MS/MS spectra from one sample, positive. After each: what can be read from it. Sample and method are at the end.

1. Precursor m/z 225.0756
73.0647 6 C4H9O+
95.0491 10 C6H7O+
105.0331 3
109.0646 3
113.9637 5
121.0646 9 C8H9O+
123.0439 7 C7H7O2+
125.0596 18 C7H9O2+
137.0595 12 C8H9O2+
139.0753 4
141.9584 5
147.0441 3
149.0236 6 C8H5O3+
150.0264 9
150.0547 7
151.0389 10 C8H7O3+
151.0751 19 C9H11O2+
153.0546 12 C8H9O3+
154.0622 100 C8H10O3+•
155.0692 6 C8H11O3+
164.0703 15
165.0544 16 C9H9O3+
165.0735 3
167.0700 7 C9H11O3+
168.0414 20 C8H8O4+•
179.0700 9 C10H11O3+
183.0654 4 C9H11O4+
207.0653 5 C11H11O4+
ID: Composition C11H13O5+; not identified further. Estimated probability 1.00. tR 562 s.

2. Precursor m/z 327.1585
75.0259 8
98.9840 34
103.0540 7 C8H7+
121.0644 3
131.0491 19 C9H7O+
133.0644 36 C9H9O+
135.0803 8 C9H11O+
137.0595 100 C8H9O2+
145.0650 8 C10H9O+
151.0388 6 C8H7O3+
151.0752 13 C9H11O2+
163.0751 56 C10H11O2+
164.0781 3
175.0751 6 C11H11O2+
249.0905 3
277.0863 6
299.1282 3
ID: Composition C20H23O4+; not identified further. Estimated probability 1.00. tR 563 s.

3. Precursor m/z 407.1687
81.0332 8 C5H5O+
95.0487 8 C6H7O+
107.0489 27 C7H7O+
131.0490 19 C9H7O+
137.0594 71 C8H9O2+
138.0622 13
147.0439 10 C9H7O2+
149.0599 11 C9H9O2+
151.0387 70 C8H7O3+
152.0422 30
153.0542 28 C8H9O3+
155.0705 28 C8H11O3+
161.0594 33 C10H9O2+
163.0750 100 C10H11O2+
165.0544 36 C9H9O3+
167.0701 94 C9H11O3+
168.0740 20
175.0748 20 C11H11O2+
177.0547 19 C10H9O3+
179.0699 19 C10H11O3+
180.0762 25
181.0495 95 C9H9O4+
181.0857 9 C10H13O3+
183.0661 12
189.0910 11 C12H13O2+
191.0698 19 C11H11O3+
192.0768 21
193.0851 17 C11H13O3+
203.0704 8 C12H11O3+
204.0723 18
207.0651 29 C11H11O4+
208.0724 78 C11H12O4+•
211.0596 40 C10H11O5+
233.0798 9 C13H13O4+
234.0835 10
235.0972 19
ID: C21H27O8+; most likely C21H26O8 as [M+H]+. No structure assigned. Estimated probability 0.92. tR 564 s.

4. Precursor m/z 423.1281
105.0334 4 C7H5O+
121.0649 4
123.0439 5 C7H7O2+
131.0489 13 C9H7O+
133.0283 4
133.0646 5 C9H9O+
137.0594 23 C8H9O2+
140.0465 4
147.0437 5 C9H7O2+
149.0596 6 C9H9O2+
151.0390 6 C8H7O3+
153.0547 13 C8H9O3+
155.0700 8 C8H11O3+
165.0543 23 C9H9O3+
166.0624 4
167.0698 15 C9H11O3+
177.0549 7 C10H9O3+
179.0703 5 C10H11O3+
180.0777 28 C10H12O3+•
181.0492 82 C9H9O4+
181.0843 5
182.0541 6
183.0647 5 C9H11O4+
191.0696 4
193.0493 12 C10H9O4+
197.0441 34 C9H9O5+
197.0811 5 C10H13O4+
207.0650 17 C11H11O4+
208.0727 100 C11H12O4+•
209.0784 8
225.0762 7 C11H13O5+
226.0832 17 C11H14O5+•
251.0918 4
ID: C20H23O10+; most likely C20H22O10 as [M+H]+. No structure assigned. Estimated probability 0.97. tR 565 s.
Ranked candidates for C20H22O10 [M+H]+: COc1cc(C(=O)C(CO)Oc2c(OC)cc(C(=O)O)cc2OC)cc(OC)c1O, p=0.47 | none of these, p=0.53

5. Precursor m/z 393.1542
77.0386 3
91.0540 20 C7H7+
93.0698 63 C7H9+
95.0491 4 C6H7O+
121.0647 100 C8H9O+
123.0441 3
131.0493 3
137.0596 27 C8H9O2+
138.0629 3
139.0750 7 C8H11O2+
149.0232 13 C8H5O3+
149.0595 8 C9H9O2+
150.0263 3
151.0387 4 C8H7O3+
162.0669 3
163.0753 8 C10H11O2+
167.0701 10 C9H11O3+
175.0756 4
179.0699 3
181.0495 19 C9H9O4+
208.0725 7
233.0815 4 C13H13O4+
ID: C20H25O8+; most likely C20H24O8 as [M+H]+. No structure assigned. Estimated probability 0.73. tR 566 s.

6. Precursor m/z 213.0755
107.0491 5
109.0647 4 C7H9O+
135.0801 3
138.0673 9
150.0630 6
154.0622 100 C8H10O3+•
155.0653 4
163.0749 4
167.0702 13
169.0857 12 C9H13O3+
195.0650 5 C10H11O4+
ID: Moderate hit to 3,4,5-Trimethoxybenzoic acid, COc1cc(C(=O)O)cc(OC)c1OC; C10H12O5 as [M+H]+. The formula is firmer than the structure. tR 566 s.

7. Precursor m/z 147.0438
64.9271 3
73.0646 2
91.0542 18 C7H7+
100.0755 7
105.9537 23
119.0491 50 C8H7O+
120.0521 3
123.9641 8
147.0439 100 C9H7O2+ precursor
ID: Composition C9H7O2+; not identified further. May be an in-source fragment. Estimated probability 0.96. tR 566 s.

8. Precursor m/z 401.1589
95.0491 7 C6H7O+
107.0491 5 C7H7O+
121.0645 4 C8H9O+
123.0437 8 C7H7O2+
131.0856 5 C10H11+
133.0644 6 C9H9O+
137.0599 4
151.0392 8 C8H7O3+
153.0180 100 C7H5O4+
159.0805 14 C11H11O+
161.0597 4 C10H9O2+
167.0699 34 C9H11O3+
171.0801 5 C12H11O+
173.0599 4 C11H9O2+
181.0496 7 C9H9O4+
183.0647 44 C9H11O4+
187.0757 21 C12H11O2+
193.0498 4 C10H9O4+
199.0766 4
203.0702 6 C12H11O3+
216.0769 8
217.0855 40 C13H13O3+
218.0939 38 C13H14O3+•
219.1015 51 C13H15O3+
231.1011 74 C14H15O3+
232.1075 5
249.0908 4 C17H13O2+
277.0855 6
291.1039 5
305.0809 4
306.0892 5
307.0949 5
309.1125 5 C19H17O4+
323.1292 6
331.0797 6 C17H15O7+
343.1188 5
ID: Composition C22H25O7+; not identified further. Estimated probability 1.00. tR 566 s.
Ranked candidates for C22H26O8 [M+H-H2O]+: COc1cc2c(c(OC)c1O)C1c3c(cc(OC)c(O)c3OC)OCC(C2)C1CO, p=0.07 | syringaresinol, COc1cc(C2OCC3C(c4cc(OC)c(O)c(OC)c4)OCC23)cc(OC)c1O, p=0.05 | none of these, p=0.88

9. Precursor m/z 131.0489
72.9372 3
73.0647 6
75.0260 8
78.9989 5
87.0041 3
88.0043 8
89.0597 4
103.0542 100 C8H7+
104.0575 7
113.9637 36
115.9641 15
127.9789 3
131.0491 34 C9H7O+ precursor
ID: Composition C9H7O+; not identified further. Estimated probability 0.99. tR 566 s.

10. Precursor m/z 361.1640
93.0698 8 C7H9+
107.0489 17 C7H7O+
121.0646 15 C8H9O+
129.0697 11 C10H9+
131.0488 8 C9H7O+
131.0855 9 C10H11+
133.0647 8 C9H9O+
137.0594 19 C8H9O2+
145.0643 8 C10H9O+
147.0439 12 C9H7O2+
151.0749 23 C9H11O2+
153.0543 13 C8H9O3+
157.0644 20 C11H9O+
161.0594 28 C10H9O2+
161.0957 8 C11H13O+
162.0672 14 C10H10O2+•
163.0752 28 C10H11O2+
165.0905 10 C10H13O2+
166.0623 7
167.0700 72 C9H11O3+
175.0753 8 C11H11O2+
177.0909 11 C11H13O2+
181.0508 8
181.0856 100 C10H13O3+
182.0887 8
189.0908 73 C12H13O2+
197.0960 8 C14H13O+
207.1004 8 C12H15O3+
225.0909 17 C15H13O2+
251.1065 7 C17H15O2+
253.0860 17
257.1168 27 C16H17O3+
283.0962 15 C17H15O4+
283.1326 13 C18H19O3+
285.1116 30 C17H17O4+
315.1226 12 C18H19O5+
ID: Composition C20H25O6+; not identified further. Estimated probability 1.00. tR 567 s.

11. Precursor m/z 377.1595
95.0494 4
103.0543 3
107.0489 24 C7H7O+
121.0646 11 C8H9O+
123.0434 4 C7H7O2+
125.0592 4 C7H9O2+
131.0491 4
135.0437 9 C8H7O2+
135.0799 9 C9H11O+
137.0597 27 C8H9O2+
147.0436 4 C9H7O2+
149.0595 18 C9H9O2+
150.0662 4
151.0389 61 C8H7O3+
151.0747 3
152.0425 4
153.0547 9 C8H9O3+
161.0593 15 C10H9O2+
161.0957 3
163.0383 4
163.0750 100 C10H11O2+
164.0779 4
165.0543 9 C9H9O3+
167.0701 20 C9H11O3+
177.0544 5 C10H9O3+
178.0621 27 C10H10O3+•
179.0699 13 C10H11O3+
180.0654 11
181.0491 40 C9H9O4+
181.0854 10 C10H13O3+
182.0940 8
189.0909 13 C12H13O2+
196.0735 9
329.0994 3
ID: Composition C20H25O7+; not identified further. Estimated probability 1.00. tR 567 s.

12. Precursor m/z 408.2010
107.0492 6 C7H7O+
121.0647 4 C8H9O+
137.0594 11 C8H9O2+
151.0751 13 C9H11O2+
153.0543 10 C8H9O3+
157.0647 7 C11H9O+
161.0593 16 C10H9O2+
163.0750 17 C10H11O2+
165.0910 6 C10H13O2+
167.0700 46 C9H11O3+
175.0753 6 C11H11O2+
177.0905 7 C11H13O2+
181.0507 6
181.0855 100 C10H13O3+
182.0886 6
189.0906 84 C12H13O2+
190.0936 5
191.1063 5 C12H15O2+
207.1012 14 C12H15O3+
208.0729 4
219.1011 7 C13H15O3+
225.0903 8
251.1066 4
253.0855 9
257.1163 14 C16H17O3+
279.1021 5 C18H15O3+
283.0966 5
283.1325 6 C18H19O3+
285.1114 38
299.1261 6
311.1269 7 C19H19O4+
315.1218 20 C18H19O5+
317.1376 27 C18H21O5+
329.1377 4 C19H21O5+
343.1532 11 C20H23O5+
361.1621 9
ID: C21H30NO7+; most likely C21H26O7 as [M+NH4]+. No structure assigned. Estimated probability 0.97. tR 568 s.

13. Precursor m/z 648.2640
79.0540 3
107.0491 5 C7H7O+
131.0488 6 C9H7O+
135.0439 13 C8H7O2+
137.0596 20 C8H9O2+
149.0595 12 C9H9O2+
150.0676 3
153.0181 4
165.0547 9 C9H9O3+
167.0701 43 C9H11O3+
177.0542 5 C10H9O3+
178.0626 4
179.0699 3
181.0493 14 C9H9O4+
181.0862 3
191.0703 4
197.0806 25 C10H13O4+
209.0816 3
233.0805 4 C13H13O4+
235.0963 8 C13H15O4+
301.1066 100 C17H17O5+
302.1095 8
331.1166 12 C18H19O6+
ID: C32H42NO13+; most likely C32H38O13 as [M+NH4]+. No structure assigned. Estimated probability 1.00. tR 569 s.

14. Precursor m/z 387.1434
107.0488 4
117.0696 4
137.0595 100 C8H9O2+
138.0627 5
143.0489 12 C10H7O+
145.0645 11 C10H9O+
147.0438 10 C9H7O2+
151.0388 19 C8H7O3+
167.0699 46 C9H11O3+
173.0596 15 C11H9O2+
175.0748 5 C11H11O2+
177.0550 4 C10H9O3+
181.0492 26 C9H9O4+
191.0696 3
203.0698 6 C12H11O3+
205.0859 9 C12H13O3+
233.0805 19 C13H13O4+
235.0966 4
357.1310 8
387.1416 4 C21H23O7+ precursor
ID: Composition C21H23O7+; not identified further. Estimated probability 1.00. tR 570 s.

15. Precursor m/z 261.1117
91.0541 3
107.0854 4
111.0441 19 C6H7O2+
137.0595 100 C8H9O2+
151.0752 61 C9H11O2+
163.0755 7 C10H11O2+
165.0905 5 C10H13O2+
165.9641 3
190.0102 5
215.1064 3
261.1109 19 C15H17O4+ precursor
ID: Composition C15H17O4+; not identified further. Class: Stilbenes. Estimated probability 1.00. tR 570 s.

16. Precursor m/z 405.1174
137.0595 6 C8H9O2+
151.0387 100 C8H7O3+
152.0418 3
167.0699 15 C9H11O3+
181.0491 19 C9H9O4+
203.0700 4 C12H11O3+
233.0804 6 C13H13O4+
ID: C20H21O9+; most likely C20H20O9 as [M+H]+. No structure assigned. Estimated probability 0.94. tR 570 s.

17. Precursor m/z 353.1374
64.0080 5
69.0331 6 C4H5O+
79.0539 12 C6H7+
79.9389 6
84.9708 5
107.0488 45 C7H7O+
121.0646 7 C8H9O+
131.0397 5
131.0489 10 C9H7O+
137.0590 8 C8H9O2+
151.0391 14 C8H7O3+
167.0701 100 C9H11O3+
191.0700 40 C11H11O3+
192.0753 7
195.0645 22 C10H11O4+
199.0755 31 C13H11O2+
233.0962 11 C17H13O+
246.1419 6
261.0915 24 C18H13O2+
263.0761 7
264.2773 6
281.0805 9 C17H13O4+
289.0860 34 C19H13O3+
293.1183 9
306.0876 10
321.1114 39 C20H17O4+
322.1178 11
353.1403 8 C21H21O5+ precursor
ID: Composition C21H21O5+; not identified further. Estimated probability 0.93. tR 571 s.

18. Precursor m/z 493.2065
81.0333 18 C5H5O+
107.0491 6 C7H7O+
117.0700 7 C9H9+
137.0598 18 C8H9O2+
145.0646 25 C10H9O+
147.0446 6 C9H7O2+
151.0389 20 C8H7O3+
151.0750 5 C9H11O2+
153.0545 6 C8H9O3+
155.0700 7 C8H11O3+
161.0598 7 C10H9O2+
163.0746 5 C10H11O2+
167.0702 100 C9H11O3+
173.0594 42 C11H9O2+
177.0546 18 C10H9O3+
180.0656 5
181.0490 6 C9H9O4+
187.0752 6 C12H11O2+
190.0623 8
191.0703 7 C11H11O3+
193.0870 6
203.0704 7 C12H11O3+
205.0858 55 C12H13O3+
207.0644 8 C11H11O4+
209.0814 6 C11H13O4+
217.0850 33 C13H13O3+
219.1027 6
225.0761 10 C11H13O5+
244.0873 5
247.0959 35 C14H15O4+
303.1223 62 C17H19O5+
304.1261 24
315.0895 6
330.1063 9
331.2526 5
339.1217 5
ID: C25H33O10+; most likely C25H32O10 as [M+H]+. No structure assigned. Estimated probability 0.99. tR 572 s.
Ranked candidates for C25H32O10 [M+H]+: COc1cc(C(OC)C2COC(c3cc(OC)c(O)c(OC)c3)C2COC(C)=O)cc(OC)c1O, p=0.30 | none of these, p=0.70

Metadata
Organisms in the study include: Bacteria, Fungi
Mass spectrometer: Q Exactive Plus
Run details: method: reverse phase LC-MS/MS, Q Exactive Plus; material: wood shavings extract
Data set: Chemical composition of material extractives influences microbial growth and dynamics on wetted wood materials
